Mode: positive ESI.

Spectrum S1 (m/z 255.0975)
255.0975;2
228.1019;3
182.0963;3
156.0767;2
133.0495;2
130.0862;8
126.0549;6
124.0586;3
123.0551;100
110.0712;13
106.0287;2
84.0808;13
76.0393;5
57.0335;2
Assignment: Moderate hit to Nicotinamide riboside, NC(=O)c1ccc[n+](C2OC(CO)C(O)C2O)c1; C11H15N2O5 as [M]+. The formula is firmer than the structure. Compound class: Organic oxygen compounds > Organooxygen compounds. RT 102 s. Energy setting: 25.
Assigned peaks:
- m/z 57.0335 C3H5O+
- m/z 106.0287 C6H4NO+
- m/z 123.0551 C6H7N2O+
- m/z 133.0495 C5H9O4+
- m/z 255.0975 C11H15N2O5+ (precursor)

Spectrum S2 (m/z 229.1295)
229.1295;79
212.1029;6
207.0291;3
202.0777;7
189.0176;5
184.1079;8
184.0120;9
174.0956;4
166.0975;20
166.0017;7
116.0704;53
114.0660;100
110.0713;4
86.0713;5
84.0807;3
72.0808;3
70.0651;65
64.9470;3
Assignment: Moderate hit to N(delta)-(5-Methyl-4-oxo-2-imidazolin-2-yl)ornithine, CC1N=C(NCCCC(N)C(=O)O)NC1=O; C9H16N4O3 as [M+H]+. The formula is firmer than the structure. Ambiguous: Cc1[nH]c(NCCCC(N)C(=O)O)nc1O fits too. RT 103 s. Energy setting: 25.
Assigned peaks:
- m/z 70.0651 C4H8N+
- m/z 86.0713 C3H8N3+
- m/z 114.0660 C4H8N3O+
- m/z 116.0704 C5H10NO2+
- m/z 166.0975 C8H12N3O+
- m/z 184.1079 C8H14N3O2+
- m/z 212.1029 C9H14N3O3+
- m/z 229.1295 C9H17N4O3+ (precursor)

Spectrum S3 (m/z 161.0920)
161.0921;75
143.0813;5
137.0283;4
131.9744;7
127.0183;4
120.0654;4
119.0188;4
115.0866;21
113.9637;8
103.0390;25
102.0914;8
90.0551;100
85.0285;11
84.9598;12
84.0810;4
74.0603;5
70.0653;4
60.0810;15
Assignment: Ion C6H13N2O3+, likely [M+H]+ of C6H12N2O3; structure open. Likely class: Carboxylic acids and derivatives. RT 104 s. Energy setting: 25.
Ranked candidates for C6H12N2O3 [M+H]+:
- alanyl-L-alanine, CC(N)C(=O)NC(C)C(=O)O 0.21
- beta-Ala-Ala, CC(NC(=O)CCN)C(=O)O 0.14
- none of these 0.65
Assigned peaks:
- m/z 60.0810 C3H10N+
- m/z 74.0603 C3H8NO+
- m/z 84.0810 C5H10N+
- m/z 85.0285 C4H5O2+
- m/z 90.0551 C3H8NO2+
- m/z 102.0914 C5H12NO+
- m/z 103.0390 C4H7O3+
- m/z 115.0866 C5H11N2O+
- m/z 120.0654 C4H10NO3+
- m/z 143.0813 C6H11N2O2+
- m/z 161.0921 C6H13N2O3+ (precursor)

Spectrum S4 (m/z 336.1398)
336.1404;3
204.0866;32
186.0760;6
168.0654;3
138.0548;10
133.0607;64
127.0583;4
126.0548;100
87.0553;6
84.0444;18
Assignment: Level 2: Aspartylglycosamine | C12H21N3O8 | [M+H]+ | CC(=O)NC1C(NC(=O)CC(N)C(=O)O)OC(CO)C(O)C1O Isomers are not excluded. (Fatty Acyls). RT 104 s. Energy setting: 25.
Assigned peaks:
- m/z 84.0444 C4H6NO+
- m/z 87.0553 C3H7N2O+
- m/z 126.0548 C6H8NO2+
- m/z 133.0607 C4H9N2O3+
- m/z 138.0548 C7H8NO2+
- m/z 168.0654 C8H10NO3+
- m/z 186.0760 C8H12NO4+
- m/z 204.0866 C8H14NO5+ HexNAc oxonium
- m/z 336.1404 C12H22N3O8+ (precursor)

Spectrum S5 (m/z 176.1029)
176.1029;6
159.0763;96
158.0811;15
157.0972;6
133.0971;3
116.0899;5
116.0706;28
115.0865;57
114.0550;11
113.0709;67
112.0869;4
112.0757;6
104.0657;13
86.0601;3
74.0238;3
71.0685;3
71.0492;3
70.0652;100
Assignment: C6H13N3O3, seen as [M+H]+. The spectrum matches Citrulline, N=C(O)NCCCC(N)C(=O)O (MSI level 2). Class: Carboxylic acids and derivatives. RT 105 s. Energy setting: 25.
Assigned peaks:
- m/z 70.0652 C4H8N+
- m/z 86.0601 C4H8NO+
- m/z 113.0709 C5H9N2O+
- m/z 114.0550 C5H8NO2+
- m/z 115.0865 C5H11N2O+
- m/z 116.0706 C5H10NO2+
- m/z 133.0971 C5H13N2O2+
- m/z 159.0763 C6H11N2O3+
- m/z 176.1029 C6H14N3O3+ (precursor)

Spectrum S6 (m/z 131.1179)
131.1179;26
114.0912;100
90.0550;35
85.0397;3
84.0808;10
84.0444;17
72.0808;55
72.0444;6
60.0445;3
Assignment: Putatively N-acetylputrescine (C6H14N2O, [M+H]+): C(CCN)CNC(C)=O. RT 105 s. Energy setting: 25.
Assigned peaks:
- m/z 60.0445 C2H6NO+
- m/z 72.0444 C3H6NO+
- m/z 72.0808 C4H10N+
- m/z 84.0808 C5H10N+
- m/z 114.0912 C6H12NO+
- m/z 131.1179 C6H15N2O+ (precursor)

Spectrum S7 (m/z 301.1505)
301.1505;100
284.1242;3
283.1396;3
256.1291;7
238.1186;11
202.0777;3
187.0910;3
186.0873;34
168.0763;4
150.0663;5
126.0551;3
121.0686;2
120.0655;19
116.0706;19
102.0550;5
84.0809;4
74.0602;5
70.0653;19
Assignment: Ion C12H21N4O5+, likely [M+H]+ of C12H20N4O5; structure open. Likely class: Carboxylic acids and derivatives. RT 106 s. Energy setting: 25.
Assigned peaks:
- m/z 70.0653 C4H8N+
- m/z 74.0602 C3H8NO+
- m/z 84.0809 C5H10N+
- m/z 102.0550 C4H8NO2+
- m/z 116.0706 C5H10NO2+
- m/z 120.0655 C4H10NO3+
- m/z 126.0551 C6H8NO2+
- m/z 150.0663 C7H8N3O+
- m/z 168.0763 C7H10N3O2+
- m/z 186.0873 C7H12N3O3+
- m/z 238.1186 C11H16N3O3+
- m/z 256.1291 C11H18N3O4+
- m/z 283.1396 C12H19N4O4+
- m/z 284.1242 C12H18N3O5+
- m/z 301.1505 C12H21N4O5+ (precursor)

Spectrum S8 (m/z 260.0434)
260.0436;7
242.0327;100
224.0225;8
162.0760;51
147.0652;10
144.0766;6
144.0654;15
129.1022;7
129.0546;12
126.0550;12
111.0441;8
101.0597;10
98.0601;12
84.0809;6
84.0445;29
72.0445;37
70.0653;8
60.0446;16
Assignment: Ion C6H14NO8S+, likely [M+H]+ of C6H13NO8S; structure open. Likely class: Organooxygen compounds. RT 107 s. Energy setting: 25.
Assigned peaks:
- m/z 60.0446 C2H6NO+
- m/z 70.0653 C4H8N+
- m/z 72.0445 C3H6NO+
- m/z 84.0445 C4H6NO+
- m/z 84.0809 C5H10N+
- m/z 98.0601 C5H8NO+
- m/z 101.0597 C5H9O2+
- m/z 111.0441 C6H7O2+
- m/z 126.0550 C6H8NO2+
- m/z 129.0546 C6H9O3+
- m/z 162.0760 C6H12NO4+
- m/z 224.0225 C6H10NO6S+
- m/z 242.0327 C6H12NO7S+
- m/z 260.0436 C6H14NO8S+ (precursor)

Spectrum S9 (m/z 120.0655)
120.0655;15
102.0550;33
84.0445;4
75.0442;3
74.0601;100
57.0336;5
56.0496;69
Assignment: Composition C4H10NO3+; not identified further. RT 108 s. Energy setting: 25.
Assigned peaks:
- m/z 56.0496 C3H6N+
- m/z 57.0336 C3H5O+
- m/z 74.0601 C3H8NO+
- m/z 102.0550 C4H8NO2+
- m/z 120.0655 C4H10NO3+ (precursor)

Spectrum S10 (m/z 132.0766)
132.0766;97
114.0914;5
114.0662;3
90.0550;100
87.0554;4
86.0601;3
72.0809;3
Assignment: Composition C4H10N3O2+; not identified further. Likely class: Carboxylic acids and derivatives. May be an in-source fragment. RT 109 s. Energy setting: 25.
Assigned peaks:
- m/z 87.0554 C3H7N2O+
- m/z 90.0550 C3H8NO2+
- m/z 132.0766 C4H10N3O2+ (precursor)

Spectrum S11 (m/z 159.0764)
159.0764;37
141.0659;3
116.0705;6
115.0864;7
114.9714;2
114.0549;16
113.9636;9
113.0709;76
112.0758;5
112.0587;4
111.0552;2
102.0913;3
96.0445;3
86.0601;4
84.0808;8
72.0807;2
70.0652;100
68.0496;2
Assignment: Composition C6H11N2O3+; not identified further. Likely class: Carboxylic acids and derivatives. RT 109 s. Energy setting: 25.
Assigned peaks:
- m/z 70.0652 C4H8N+
- m/z 84.0808 C5H10N+
- m/z 113.0709 C5H9N2O+
- m/z 114.0549 C5H8NO2+
- m/z 115.0864 C5H11N2O+
- m/z 116.0705 C5H10NO2+
- m/z 159.0764 C6H11N2O3+ (precursor)

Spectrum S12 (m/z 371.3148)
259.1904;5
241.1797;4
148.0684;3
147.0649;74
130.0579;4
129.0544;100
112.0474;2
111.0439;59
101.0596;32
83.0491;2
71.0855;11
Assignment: Level 2: Di(2-ethylhexyl) adipate | C22H42O4 | [M+H]+ | CCCCC(CC)COC(=O)CCCCC(=O)OCC(CC)CCCC. RT 109 s. Energy setting: 25.
Assigned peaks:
- m/z 71.0855 C5H11+
- m/z 83.0491 C5H7O+
- m/z 101.0596 C5H9O2+
- m/z 111.0439 C6H7O2+
- m/z 129.0544 C6H9O3+
- m/z 147.0649 C6H11O4+
- m/z 241.1797 C14H25O3+
- m/z 259.1904 C14H27O4+

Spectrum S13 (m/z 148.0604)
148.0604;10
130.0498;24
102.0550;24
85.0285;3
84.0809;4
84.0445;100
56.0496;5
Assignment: glutamic acid, C5H9NO4, [M+H]+, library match (level 2). SMILES NC(CCC(=O)O)C(=O)O Regioisomers cannot be ruled out by MS2. Belongs to Carboxylic acids and derivatives. RT 110 s. Energy setting: 25.
Assigned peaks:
- m/z 56.0496 C3H6N+
- m/z 84.0445 C4H6NO+
- m/z 85.0285 C4H5O2+
- m/z 102.0550 C4H8NO2+
- m/z 130.0498 C5H8NO3+
- m/z 148.0604 C5H10NO4+ (precursor)

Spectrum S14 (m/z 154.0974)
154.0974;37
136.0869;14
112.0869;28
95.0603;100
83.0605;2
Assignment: C7H11N3O, seen as [M+H]+. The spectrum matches N-Acetylhistamine, CC(O)=NCCc1cnc[nH]1 (MSI level 2). A positional isomer or stereoisomer could give the same spectrum. RT 110 s. Energy setting: 25.
Assigned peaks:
- m/z 83.0605 C4H7N2+
- m/z 95.0603 C5H7N2+
- m/z 112.0869 C5H10N3+
- m/z 136.0869 C7H10N3+
- m/z 154.0974 C7H12N3O+ (precursor)

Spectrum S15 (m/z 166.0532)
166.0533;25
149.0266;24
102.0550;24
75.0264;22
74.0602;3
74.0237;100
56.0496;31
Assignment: C5H11NO3S, seen as [M+H]+. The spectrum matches Methionine sulfoxide, NC(CCS(C)=O)C(=O)O (MSI level 2). A positional isomer or stereoisomer could give the same spectrum. Class: Carboxylic acids and derivatives. RT 111 s. Energy setting: 25.
Assigned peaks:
- m/z 56.0496 C3H6N+
- m/z 74.0237 C2H4NO2+
- m/z 74.0602 C3H8NO+
- m/z 102.0550 C4H8NO2+
- m/z 149.0266 C5H9O3S+
- m/z 166.0533 C5H12NO3S+ (precursor)

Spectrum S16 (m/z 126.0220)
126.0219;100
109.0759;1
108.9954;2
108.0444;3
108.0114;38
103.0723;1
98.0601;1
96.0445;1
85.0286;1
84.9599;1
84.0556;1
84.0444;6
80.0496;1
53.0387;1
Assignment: Best structure, with high confidence: Taurine, NCCS(=O)(=O)O (C2H7NO3S, [M+H]+). Likely class: Organic sulfonic acids and derivatives. RT 111 s. Energy setting: 25.
Ranked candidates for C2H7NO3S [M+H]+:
- Taurine, NCCS(=O)(=O)O 0.96
- none of these 0.04
Assigned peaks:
- m/z 108.0114 C2H6NO2S+
- m/z 108.9954 C2H5O3S+
- m/z 126.0219 C2H8NO3S+ (precursor)

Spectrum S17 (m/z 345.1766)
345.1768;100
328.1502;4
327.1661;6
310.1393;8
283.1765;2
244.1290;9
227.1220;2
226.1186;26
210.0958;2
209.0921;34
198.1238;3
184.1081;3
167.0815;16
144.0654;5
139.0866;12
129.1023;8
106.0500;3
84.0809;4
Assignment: Composition C14H25N4O6+; not identified further. RT 112 s. Energy setting: 25.
Assigned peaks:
- m/z 84.0809 C5H10N+
- m/z 106.0500 C3H8NO3+
- m/z 129.1023 C6H13N2O+
- m/z 139.0866 C7H11N2O+
- m/z 144.0654 C6H10NO3+
- m/z 167.0815 C8H11N2O2+
- m/z 184.1081 C8H14N3O2+
- m/z 198.1238 C9H16N3O2+
- m/z 209.0921 C10H13N2O3+
- m/z 226.1186 C10H16N3O3+
- m/z 244.1290 C10H18N3O4+
- m/z 283.1765 C13H23N4O3+
- m/z 310.1393 C14H20N3O5+
- m/z 327.1661 C14H23N4O5+
- m/z 328.1502 C14H22N3O6+
- m/z 345.1768 C14H25N4O6+ (precursor)

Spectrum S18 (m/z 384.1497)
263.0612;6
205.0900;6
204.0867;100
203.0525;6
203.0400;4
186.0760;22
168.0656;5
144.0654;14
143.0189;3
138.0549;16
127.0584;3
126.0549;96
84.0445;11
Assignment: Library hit: Gal.beta.1-4GlcNAc; C14H25NO11; [M+H]+; CC(=O)NC1C(O)OC(CO)C(OC2OC(CO)C(O)C(O)C2O)C1O. Could also be Glycan Lacto-N-biose (CC(=O)NC1C(O)OC(CO)C(O)C1OC1OC(CO)C(O)C(O)C1O). RT 112 s. Energy setting: 25.
Assigned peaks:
- m/z 126.0549 C6H8NO2+
- m/z 138.0549 C7H8NO2+
- m/z 144.0654 C6H10NO3+
- m/z 168.0656 C8H10NO3+
- m/z 186.0760 C8H12NO4+
- m/z 204.0867 C8H14NO5+

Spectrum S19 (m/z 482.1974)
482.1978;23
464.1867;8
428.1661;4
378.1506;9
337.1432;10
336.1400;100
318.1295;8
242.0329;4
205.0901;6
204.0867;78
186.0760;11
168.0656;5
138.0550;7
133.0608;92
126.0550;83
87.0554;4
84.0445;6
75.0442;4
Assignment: Ion C18H32N3O12+, likely [M+H]+ of C18H31N3O12; structure open. RT 113 s. Energy setting: 25.
Ranked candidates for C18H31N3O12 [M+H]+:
- CC(=O)NC1C(NC(=O)CC(N)C(=O)O)OC(COC2OC(C)C(O)C(O)C2O)C(O)C1O 0.33
- CC(=O)NC1C(O)C(O)C(CO)OC1N(C(CC(N)=O)C(=O)O)C1OC(C)C(O)C(O)C1O 0.03
- none of these 0.64
Assigned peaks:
- m/z 75.0442 C3H7O2+
- m/z 84.0445 C4H6NO+
- m/z 87.0554 C3H7N2O+
- m/z 126.0550 C6H8NO2+
- m/z 133.0608 C4H9N2O3+
- m/z 138.0550 C7H8NO2+
- m/z 168.0656 C8H10NO3+
- m/z 186.0760 C8H12NO4+
- m/z 204.0867 C8H14NO5+
- m/z 318.1295 C12H20N3O7+
- m/z 336.1400 C12H22N3O8+
- m/z 378.1506 C14H24N3O9+
- m/z 428.1661 C18H26N3O9+
- m/z 464.1867 C18H30N3O11+
- m/z 482.1978 C18H32N3O12+ (precursor)

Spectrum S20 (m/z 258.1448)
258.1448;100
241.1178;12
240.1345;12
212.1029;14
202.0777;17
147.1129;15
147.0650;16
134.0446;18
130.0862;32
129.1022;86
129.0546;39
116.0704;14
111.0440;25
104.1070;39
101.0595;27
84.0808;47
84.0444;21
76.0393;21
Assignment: Ion C11H20N3O4+, likely [M+H]+ of C11H19N3O4; structure open. Likely class: Carboxylic acids and derivatives. RT 114 s. Energy setting: 25.
Ranked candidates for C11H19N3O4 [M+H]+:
- PyroGlu-Lys, NCCCCC(NC(=O)C1CCC(=O)N1)C(=O)O 0.25
- none of these 0.75
Assigned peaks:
- m/z 76.0393 C2H6NO2+
- m/z 84.0444 C4H6NO+
- m/z 84.0808 C5H10N+
- m/z 101.0595 C5H9O2+
- m/z 104.1070 C5H14NO+
- m/z 111.0440 C6H7O2+
- m/z 116.0704 C5H10NO2+
- m/z 129.0546 C6H9O3+
- m/z 129.1022 C6H13N2O+
- m/z 130.0862 C6H12NO2+
- m/z 134.0446 C4H8NO4+
- m/z 147.0650 C6H11O4+
- m/z 147.1129 C6H15N2O2+
- m/z 212.1029 C9H14N3O3+
- m/z 240.1345 C11H18N3O3+
- m/z 241.1178 C11H17N2O4+
- m/z 258.1448 C11H20N3O4+ (precursor)

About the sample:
Species: Homo sapiens
MS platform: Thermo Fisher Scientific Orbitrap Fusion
Extract: methanol
Material: infant stool
Clinical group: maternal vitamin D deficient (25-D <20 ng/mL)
Sample: vitamin d status: Low; sample source: Infant Stool MS Ionization
Title: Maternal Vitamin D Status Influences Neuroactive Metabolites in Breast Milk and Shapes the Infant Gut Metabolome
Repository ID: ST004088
